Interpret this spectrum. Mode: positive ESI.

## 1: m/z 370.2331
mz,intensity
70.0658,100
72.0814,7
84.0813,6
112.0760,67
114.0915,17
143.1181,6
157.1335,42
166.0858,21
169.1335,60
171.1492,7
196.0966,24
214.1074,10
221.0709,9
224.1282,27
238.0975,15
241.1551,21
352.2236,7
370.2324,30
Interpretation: Tentative composition C18H32N3O5+. Elutes at 5.4 min.
Fragment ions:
m/z 70.0658 C4H8N+
m/z 72.0814 C4H10N+
m/z 84.0813 C5H10N+
m/z 112.0760 C6H10NO+
m/z 114.0915 C6H12NO+
m/z 143.1181 C7H15N2O+
m/z 157.1335 C8H17N2O+
m/z 166.0858 C9H12NO2+
m/z 169.1335 C9H17N2O+
m/z 171.1492 C9H19N2O+ (C9H13NO4 lost)
m/z 196.0966 C10H14NO3+ (C8H18N2O2 lost)
m/z 214.1074 C10H16NO4+ (C8H16N2O lost)
m/z 224.1282 C12H18NO3+ (C6H14N2O2 lost)
m/z 241.1551 C12H21N2O3+ (C6H11NO2 lost)
m/z 352.2236 C18H30N3O4+ (H2O lost)
m/z 370.2324 precursor

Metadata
Sample origin: Caenorhabditis elegans
Acquired on: Q Exactive HF
Preparation in this study: Methanol extraction of lyophilized worm pellets or spent medium; Vanquish UHPLC, Hypersil GOLD C18, water-acetonitrile with 0.1% formic acid; Q Exactive HF, positive mode, MS2 acquisition.
Sample: material: spent medium (exo-metabolome); method: MS2 acquisition: top5; genotype: wild type (N2)
Dataset: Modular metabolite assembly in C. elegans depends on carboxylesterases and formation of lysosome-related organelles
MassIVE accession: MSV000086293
